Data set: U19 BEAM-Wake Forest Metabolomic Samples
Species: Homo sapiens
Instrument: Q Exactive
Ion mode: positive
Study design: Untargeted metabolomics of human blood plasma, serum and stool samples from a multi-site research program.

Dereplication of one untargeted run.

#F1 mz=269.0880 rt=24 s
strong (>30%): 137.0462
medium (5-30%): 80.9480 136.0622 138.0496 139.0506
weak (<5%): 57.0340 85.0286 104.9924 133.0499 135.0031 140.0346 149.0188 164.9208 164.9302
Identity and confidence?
C10H13N4O5+; most likely C10H12N4O5 as [M+H]+. No structure assigned. Class: Purine nucleosides. Confidence 0.98.
Possible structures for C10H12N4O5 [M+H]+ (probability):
- Inosine, O=c1nc[nH]c2c1ncn2C1OC(CO)C(O)C1O: 30%
- Allopurinol riboside, OCC1OC(n2ncc3c(O)ncnc32)C(O)C1O: 11%
- something else: 59%
Fragment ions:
- 137.0462 = C5H5N4O+
- 140.0346 = C6H6NO3+

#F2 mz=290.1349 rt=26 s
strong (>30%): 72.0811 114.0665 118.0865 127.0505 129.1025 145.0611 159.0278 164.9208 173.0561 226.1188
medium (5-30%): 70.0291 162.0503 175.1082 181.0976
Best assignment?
C11H20N3O6+; most likely C11H19N3O6 as [M+H]+. No structure assigned. Confidence 0.96.
Possible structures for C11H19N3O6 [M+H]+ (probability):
- Asp-Gly-Val, CC(C)C(NC(=O)CNC(=O)C(N)CC(=O)O)C(=O)O: 14%
- CC(C)C(NC(=O)CNC(=O)CC(N)C(=O)O)C(=O)O (in silico): 4%
- something else: 82%
Fragment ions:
- 70.0291 = C3H4NO+
- 72.0811 = C4H10N+
- 114.0665 = C4H8N3O+
- 118.0865 = C5H12NO2+
- 127.0505 = C5H7N2O2+
- 129.1025 = C6H13N2O+
- 145.0611 = C5H9N2O3+
- 159.0278 = C4H5N3O4+•
- 162.0503 = C4H8N3O4+
- 173.0561 = C6H9N2O4+
- 175.1082 = C7H15N2O3+
- 181.0976 = C9H13N2O2+
- 226.1188 = C10H16N3O3+ (loss of CH2O2 + H2O)

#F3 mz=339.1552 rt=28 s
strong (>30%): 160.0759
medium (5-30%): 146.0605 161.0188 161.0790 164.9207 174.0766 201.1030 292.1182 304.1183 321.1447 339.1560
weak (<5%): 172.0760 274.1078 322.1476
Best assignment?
C16H23N2O6+; most likely C16H22N2O6 as [M+H]+. No structure assigned. Confidence 0.96.
Possible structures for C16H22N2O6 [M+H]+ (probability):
- OCC1OC(NCCc2c[nH]c3ccc(O)cc23)C(O)C(O)C1O (in silico): 6%
- Oc1ccc2[nH]cc(CCNCC3(O)OCC(O)C(O)C3O)c2c1: 5%
- O=CC(NCCc1c[nH]c2ccc(O)cc12)C(O)C(O)C(O)CO (in silico): 4%
- Desoxyfructo-serotonin, O=C(CNCCc1c[nH]c2ccc(O)cc12)C(O)C(O)C(O)CO: 3%
- OCC1OC(O)C(NCCc2c[nH]c3ccc(O)cc23)C(O)C1O (in silico): 3%
- something else: 79%
Fragment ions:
- 146.0605 = C9H8NO+
- 160.0759 = C10H10NO+
- 161.0188 = C4H5N2O5+
- 172.0760 = C11H10NO+
- 174.0766 = C7H12NO4+
- 201.1030 = C12H13N2O+
- 292.1182 = C15H18NO5+ (loss of CH5NO)
- 304.1183 = C16H18NO5+ (loss of H2O + NH3)
- 321.1447 = C16H21N2O5+ (loss of H2O)
- 339.1560 = precursor

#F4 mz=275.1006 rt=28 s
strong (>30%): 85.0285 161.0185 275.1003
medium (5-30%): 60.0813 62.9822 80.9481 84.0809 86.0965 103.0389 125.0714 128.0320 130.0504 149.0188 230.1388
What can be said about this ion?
C12H16N2NaO4+; most likely C12H16N2O4 as [M+Na]+. No structure assigned. Class: Carboxylic acids and derivatives. Confidence 0.96.
Possible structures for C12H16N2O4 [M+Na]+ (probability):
- H-Phe-Ser-OH, NC(Cc1ccccc1)C(=O)NC(CO)C(=O)O: 5%
- Ser-phe, NC(CO)C(=O)NC(Cc1ccccc1)C(=O)O: 5%
- something else: 90%
Fragment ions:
- 60.0813 = C3H10N+
- 84.0809 = C5H10N+
- 85.0285 = C4H5O2+
- 86.0965 = C5H12N+
- 103.0389 = C4H7O3+
- 125.0714 = C6H9N2O+
- 128.0320 = C3H7NNaO3+
- 130.0504 = C5H8NO3+
- 275.1003 = precursor

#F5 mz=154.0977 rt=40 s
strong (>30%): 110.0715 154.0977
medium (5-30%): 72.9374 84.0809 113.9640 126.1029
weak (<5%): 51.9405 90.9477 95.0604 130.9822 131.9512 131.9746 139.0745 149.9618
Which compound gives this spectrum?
Ion formula C7H12N3O+; adduct and structure open. Confidence 0.97.
Possible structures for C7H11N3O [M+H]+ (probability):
- N-Acetylhistamine, CC(=O)NCCc1c[nH]cn1: 43%
- something else: 57%
Fragment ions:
- 84.0809 = C5H10N+ (loss of C2H2N2O)
- 95.0604 = C5H7N2+ (loss of C2H5NO)
- 110.0715 = C5H8N3+ (loss of C2H4O)
- 126.1029 = C6H12N3+ (loss of CO)
- 139.0745 = C6H9N3O+•
- 154.0977 = precursor
